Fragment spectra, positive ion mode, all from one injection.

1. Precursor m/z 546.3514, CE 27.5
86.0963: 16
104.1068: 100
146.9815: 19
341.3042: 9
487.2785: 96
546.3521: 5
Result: [M+Na]+ of LPC 18:0, C26H54NO7P; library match, given at the level the spectrum supports. The spectrum gives chain length, not branching or attachment site. Eluted at 451 s.
Annotated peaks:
- 86.0963 C5H12N+
- 104.1068 C5H14NO+
- 146.9815 C2H5NaO4P+
- 341.3042 C21H41O3+
- 487.2785 C23H45NaO7P+
- 546.3521 precursor

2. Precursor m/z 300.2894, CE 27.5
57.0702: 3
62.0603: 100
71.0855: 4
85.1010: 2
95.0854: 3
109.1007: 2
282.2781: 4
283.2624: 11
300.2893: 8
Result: Putatively Palmitoylethanolamide (C18H37NO2, [M+H]+): CCCCCCCCCCCCCCCC(=O)NCCO In shorthand, NAE 16:0. Branching and double-bond position are not determined by this spectrum. Eluted at 459 s.
Annotated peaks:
- 57.0702 C4H9+
- 62.0603 C2H8NO+
- 71.0855 C5H11+
- 85.1010 C6H13+
- 95.0854 C7H11+
- 109.1007 C8H13+
- 282.2781 C18H36NO+
- 283.2624 C18H35O2+
- 300.2893 precursor

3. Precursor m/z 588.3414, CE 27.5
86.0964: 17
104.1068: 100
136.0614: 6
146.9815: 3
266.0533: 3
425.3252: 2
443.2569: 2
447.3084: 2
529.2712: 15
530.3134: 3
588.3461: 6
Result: Lipid LPC 20:1 (C28H56NO7P, [M+K]+); chains and positions are not fixed. Another ion of the same compound would help confirm this. Estimated probability 0.91. Eluted at 457 s.
Annotated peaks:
- 86.0964 C5H12N+
- 104.1068 C5H14NO+
- 588.3461 precursor

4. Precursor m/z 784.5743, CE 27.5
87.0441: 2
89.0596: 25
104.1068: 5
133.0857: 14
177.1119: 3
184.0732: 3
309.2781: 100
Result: C40H82NO13+; most likely C40H78O13 as [M+NH4]+. No structure assigned. Estimated probability 0.97. Eluted at 456 s.
Chance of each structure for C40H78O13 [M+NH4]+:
- CCCCCCCCC=CCCCCCCCC(=O)OCCOCCOCCOCCOCCOCCOCCOCCOCCOCCOCCO (in silico): 0.20
- none of these: 0.80
Annotated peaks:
- 89.0596 C4H9O2+
- 133.0857 C6H13O3+
- 309.2781 C20H37O2+

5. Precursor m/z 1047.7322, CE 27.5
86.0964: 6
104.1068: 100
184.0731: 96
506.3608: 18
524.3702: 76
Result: Ion formula C52H109N2O14P2+; adduct and structure open. Estimated probability 0.99. Eluted at 457 s.
Annotated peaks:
- 86.0964 C5H12N+
- 104.1068 C5H14NO+

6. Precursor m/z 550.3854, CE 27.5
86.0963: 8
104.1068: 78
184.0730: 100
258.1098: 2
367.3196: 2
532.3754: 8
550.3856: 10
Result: [M+H]+ of LPC 20:1, C28H56NO7P (rule-based lipid annotation). Eluted at 454 s.
Annotated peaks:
- 86.0963 C5H12N+
- 104.1068 C5H14NO+
- 532.3754 C28H55NO6P+
- 550.3856 precursor

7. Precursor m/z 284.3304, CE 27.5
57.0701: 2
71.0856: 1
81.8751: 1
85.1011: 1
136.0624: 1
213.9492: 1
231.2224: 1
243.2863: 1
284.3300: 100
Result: Ion formula C19H42N+; adduct and structure open. Estimated probability 1.00. Eluted at 459 s.
Annotated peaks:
- 57.0701 C4H9+
- 71.0856 C5H11+
- 85.1011 C6H13+
- 284.3300 precursor

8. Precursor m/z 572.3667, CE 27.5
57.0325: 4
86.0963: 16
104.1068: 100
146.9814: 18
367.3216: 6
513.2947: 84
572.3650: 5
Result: C28H56NNaO7P+; most likely C28H56NO7P as [M+Na]+. No structure assigned. Estimated probability 0.98. Eluted at 454 s.
Annotated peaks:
- 86.0963 C5H12N+
- 104.1068 C5H14NO+
- 146.9814 C2H5NaO4P+
- 513.2947 C25H47NaO7P+
- 572.3650 precursor

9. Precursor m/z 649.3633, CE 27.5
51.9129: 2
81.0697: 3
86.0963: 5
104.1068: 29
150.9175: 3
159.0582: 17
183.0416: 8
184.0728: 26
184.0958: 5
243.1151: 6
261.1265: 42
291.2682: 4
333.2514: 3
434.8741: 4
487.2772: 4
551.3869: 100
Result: C31H58N2O8PS+; most likely C31H57N2O8PS as [M+H]+. No structure assigned. Estimated probability 0.95. Eluted at 460 s.
Chance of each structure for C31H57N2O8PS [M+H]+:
- CCCCCC=CCC=CCCCCCCCCCC(=O)SCCNC(=O)CCNC(=O)C(O)C(C)(C)COP(=O)(O)O (in silico): 0.21
- none of these: 0.79
Annotated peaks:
- 86.0963 C5H12N+
- 104.1068 C5H14NO+
- 159.0582 C6H11N2OS+
- 183.0416 C5H12O5P+
- 184.0958 C9H14NO3+
- 243.1151 C11H19N2O2S+
- 291.2682 C20H35O+
- 551.3869 C31H55N2O4S+

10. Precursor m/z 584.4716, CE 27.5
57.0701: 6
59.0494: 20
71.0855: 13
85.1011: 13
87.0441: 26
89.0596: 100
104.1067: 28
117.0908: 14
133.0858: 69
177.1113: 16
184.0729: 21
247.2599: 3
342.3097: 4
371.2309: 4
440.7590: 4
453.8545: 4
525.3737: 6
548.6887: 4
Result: Ion formula C30H66NO9+; adduct and structure open. Class: Organooxygen compounds. Estimated probability 1.00. Eluted at 459 s.
Annotated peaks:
- 57.0701 C4H9+
- 59.0494 C3H7O+
- 71.0855 C5H11+
- 85.1011 C6H13+
- 87.0441 C4H7O2+
- 89.0596 C4H9O2+
- 117.0908 C6H13O2+
- 133.0858 C6H13O3+
- 177.1113 C8H17O4+

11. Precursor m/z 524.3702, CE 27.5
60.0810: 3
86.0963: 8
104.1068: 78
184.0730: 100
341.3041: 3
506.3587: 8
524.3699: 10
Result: Lipid: LPC 18:0 (C26H54NO7P, [M+H]+). Eluted at 450 s.
Annotated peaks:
- 86.0963 C5H12N+
- 104.1068 C5H14NO+
- 506.3587 C26H53NO6P+
- 524.3699 precursor

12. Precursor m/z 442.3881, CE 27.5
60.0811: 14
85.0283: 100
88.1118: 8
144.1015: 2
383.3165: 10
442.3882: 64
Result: Level 3: CAR 19:0 | C26H51NO4 | [M+H]+. Eluted at 462 s.
Annotated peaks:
- 60.0811 C3H10N+
- 85.0283 C4H5O2+
- 88.1118 C5H14N+
- 442.3882 precursor

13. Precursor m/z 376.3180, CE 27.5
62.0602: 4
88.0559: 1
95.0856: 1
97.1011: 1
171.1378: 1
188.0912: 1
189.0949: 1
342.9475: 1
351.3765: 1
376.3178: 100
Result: Ion formula C22H43NNaO2+; adduct and structure open. Another ion of the same compound would help confirm this. Estimated probability 0.98. Eluted at 463 s.
Annotated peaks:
- 62.0602 C2H8NO+
- 95.0856 C7H11+
- 97.1011 C7H13+
- 171.1378 C10H19O2+
- 376.3178 precursor

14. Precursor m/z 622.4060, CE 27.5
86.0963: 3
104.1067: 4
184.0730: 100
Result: C31H61NO9P+; most likely C31H61NO9P as [M]+. No structure assigned. Estimated probability 0.94. Eluted at 454 s.

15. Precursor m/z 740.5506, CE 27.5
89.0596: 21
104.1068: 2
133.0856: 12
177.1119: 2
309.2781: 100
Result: C38H78NO12+; most likely C38H74O12 as [M+NH4]+. No structure assigned. Class: Fatty Acyls. Estimated probability 0.99. Eluted at 463 s.
Chance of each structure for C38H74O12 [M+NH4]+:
- CCCCCCCCC=CCCCCCCCC(=O)OCCOCCOCCOCCOCCOCCOCCOCCOCCOCCO (in silico): 0.22
- none of these: 0.78
Annotated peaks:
- 89.0596 C4H9O2+
- 133.0856 C6H13O3+
- 309.2781 C20H37O2+

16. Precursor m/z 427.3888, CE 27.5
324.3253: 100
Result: Ion formula C25H51N2O3+; adduct and structure open. Estimated probability 0.97. Eluted at 450 s.
Chance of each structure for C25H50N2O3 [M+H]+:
- carboxymethyl-dimethyl-[3-(octadecanoylamino)propyl]azanium, CCCCCCCCCCCCCCCCCC(=O)NCCC[N+](C)(C)CC(=O)[O-]: 0.20
- CC(C)CCCCCCCCCCCCCCC(=O)NCCC[N+](C)(C)CC(=O)[O-]: 0.04
- none of these: 0.76
Annotated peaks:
- 324.3253 C21H42NO+

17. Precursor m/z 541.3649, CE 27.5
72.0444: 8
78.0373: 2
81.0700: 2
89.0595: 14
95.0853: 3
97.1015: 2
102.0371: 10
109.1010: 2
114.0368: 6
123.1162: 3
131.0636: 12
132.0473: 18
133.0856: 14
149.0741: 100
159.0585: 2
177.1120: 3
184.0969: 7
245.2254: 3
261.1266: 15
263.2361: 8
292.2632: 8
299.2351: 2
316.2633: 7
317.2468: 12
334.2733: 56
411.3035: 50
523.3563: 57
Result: C29H53N2O5S+; most likely C29H52N2O5S as [M+H]+. No structure assigned. Estimated probability 0.90. Eluted at 461 s.
Chance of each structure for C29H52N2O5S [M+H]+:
- CCCCCC=CCC=CCCCCCCCC(=O)SCCNC(=O)CCNC(=O)C(O)C(C)(C)CO (in silico): 0.21
- none of these: 0.79
Annotated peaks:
- 72.0444 C3H6NO+
- 102.0371 C4H8NS+
- 114.0368 C5H8NS+
- 131.0636 C5H11N2S+
- 132.0473 C5H10NOS+
- 149.0741 C5H13N2OS+
- 184.0969 C9H14NO3+
- 263.2361 C18H31O+
- 292.2632 C19H34NO+
- 316.2633 C21H34NO+
- 317.2468 C21H33O2+
- 334.2733 C21H36NO2+
- 411.3035 C23H43N2O2S+
- 523.3563 C29H51N2O4S+

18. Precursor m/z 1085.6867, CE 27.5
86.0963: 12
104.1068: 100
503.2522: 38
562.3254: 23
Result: Ion formula C52H108KN2O14P2+; adduct and structure open. Another ion of the same compound would help confirm this. Estimated probability 0.92. Eluted at 447 s.
Annotated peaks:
- 86.0963 C5H12N+
- 104.1068 C5H14NO+

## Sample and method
Instrument: Thermo Q Exactive Orbitrap
Run type: pooled QC
Method: positive mode
Sample metadata: treatment: Control Diet; chromatography: Reversed phase; Imtakt Cadenza CD-C18 (150 x 2.1mm, 3um); material: Heart
Study: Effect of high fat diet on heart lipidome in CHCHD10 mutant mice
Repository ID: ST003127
